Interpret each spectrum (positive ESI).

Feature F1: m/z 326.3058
above 50% of base peak: 308.2940 [C20H38NO+ loss of H2O] 309.2779 [C20H37O2+ loss of NH3]. 10-50%: 107.0846 [C8H11+] 109.1011 [C8H13+] 121.1010 [C9H13+] 135.1168 [C10H15+] 149.1330 [C11H17+] 265.2520 [C18H33O+ loss of C2H7NO] 310.2812. below 10%: 95.0854 [C7H11+] 97.0995 99.0819 105.0707 111.1171 [C8H15+] 123.1178 163.1457 247.2430 [C18H31+ loss of C2H9NO2] 326.3044 [C20H40NO2+ precursor].
What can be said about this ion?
[M+H]+ of NAE 18:1, C20H39NO2. Retention 11.0 min.

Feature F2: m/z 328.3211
above 50% of base peak: 310.3105 [C20H40NO+ loss of H2O] 311.2954 [C20H39O2+ loss of NH3]. 10-50%: 93.0708 95.0856 [C7H11+] 109.1003 [C8H13+] 117.0699 119.0866 121.1014 [C9H13+] 131.0842 133.1002 [C10H13+] 135.1174 [C10H15+] 145.1000 147.1168 [C11H15+] 175.1498 189.1620 312.2971. below 10%: 103.0503 105.0719.
What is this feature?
Composition C20H42NO2+; not identified further. Retention 11.9 min.

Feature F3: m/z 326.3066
above 50% of base peak: 308.2951 [C20H38NO+ loss of H2O] 309.2784 [C20H37O2+ loss of NH3]. 10-50%: 95.0858 [C7H11+] 107.0853 [C8H11+] 109.1017 [C8H13+] 121.1012 [C9H13+] 135.1164 [C10H15+] 310.2787 326.3034 [C20H40NO2+ precursor]. below 10%: 93.0701 [C7H9+] 97.1000 [C7H13+] 98.0594 [C5H8NO+] 112.0761 [C6H10NO+] 123.1161 [C9H15+] 149.1331 [C11H17+] 163.1461 247.2411 [C18H31+ loss of C2H9NO2] 265.2547.
Which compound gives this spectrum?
[M+H]+ of NAE 18:1, C20H39NO2. Retention 11.0 min.

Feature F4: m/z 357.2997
above 50% of base peak: 121.1015 [C9H13+] 135.1170 [C10H15+] 149.1329 [C11H17+] 247.2420 [C18H31+] 265.2519 [C18H33O+ loss of C3H8O3]. 10-50%: 93.0701 [C7H9+] 95.0849 [C7H11+] 97.1009 [C7H13+] 107.0852 [C8H11+] 109.1014 [C8H13+] 123.1161 [C9H15+] 136.1192 153.1265 [C10H17O+] 163.1460 248.2449 266.2590 339.2890 [C21H39O3+ loss of H2O] 340.2958.
What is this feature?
[M+H]+ of C21H40O4. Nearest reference: MG 18:1; the fit is partial. Retention 11.8 min.

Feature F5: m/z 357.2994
above 50% of base peak: 95.0856 [C7H11+] 109.1013 [C8H13+] 121.1006 [C9H13+] 135.1165 [C10H15+] 149.1315 [C11H17+] 247.2407 [C18H31+] 265.2518 [C18H33O+ loss of C3H8O3]. 10-50%: 93.0703 [C7H9+] 97.1022 107.0863 [C8H11+] 111.1145 136.1178 139.1123 [C9H15O+] 151.1469 [C11H19+] 163.1472 [C12H19+] 165.1610 248.2435 339.2900 [C21H39O3+ loss of H2O].
Best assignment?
C21H40O4, [M+H]+: MG 18:1 or an isomer (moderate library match). Retention 11.8 min.

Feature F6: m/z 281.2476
above 50% of base peak: 95.0858 [C7H11+] 105.0694 [C8H9+] 107.0864 109.1012 [C8H13+] 119.0855 [C9H11+] 133.1006 [C10H13+] 135.1178 147.1164 [C11H15+] 161.1319. 10-50%: 91.0536 [C7H7+] 97.1006 [C7H13+] 121.1005 [C9H13+] 123.1174 [C9H15+] 149.1327 [C11H17+] 151.1122 [C10H15O+] 163.1476 [C12H19+] 175.1474 245.2266 [C18H29+ loss of 2 H2O].
Which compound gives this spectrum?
Composition C18H33O2+; not identified further. Retention 11.8 min.

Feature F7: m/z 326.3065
above 50% of base peak: 308.2950 [C20H38NO+ loss of H2O] 309.2794 [C20H37O2+ loss of NH3]. 10-50%: 95.0859 [C7H11+] 109.1025 121.1010 [C9H13+] 135.1170 [C10H15+] 149.1315 [C11H17+] 247.2398 310.2826 326.3025 [C20H40NO2+ precursor]. below 10%: 93.0701 [C7H9+] 97.1029 98.0597 [C5H8NO+] 107.0846 [C8H11+] 111.1156 123.1181 179.1712 265.2529 [C18H33O+ loss of C2H7NO].
Which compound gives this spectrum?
[M+H]+ of NAE 18:1, C20H39NO2. Retention 11.0 min.

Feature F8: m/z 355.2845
above 50% of base peak: 109.1008 [C8H13+] 121.1011 [C9H13+] 147.1164 [C11H15+] 161.1326 [C12H17+] 175.1478 [C13H19+] 245.2265 [C18H29+] 263.2358 [C18H31O+ loss of C3H8O3]. 10-50%: 95.0853 [C7H11+] 105.0695 [C8H9+] 107.0853 [C8H11+] 119.0845 [C9H11+] 123.1163 [C9H15+] 133.1007 [C10H13+] 135.1163 [C10H15+] 137.1301 149.1319 [C11H17+] 163.1471 [C12H19+] 189.1610.
What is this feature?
C21H39O4+; most likely C21H38O4 as [M+H]+. No structure assigned. Retention 11.0 min.

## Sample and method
The study covers: Homo sapiens, Rattus norvegicus
Instrument: maXis
Preparation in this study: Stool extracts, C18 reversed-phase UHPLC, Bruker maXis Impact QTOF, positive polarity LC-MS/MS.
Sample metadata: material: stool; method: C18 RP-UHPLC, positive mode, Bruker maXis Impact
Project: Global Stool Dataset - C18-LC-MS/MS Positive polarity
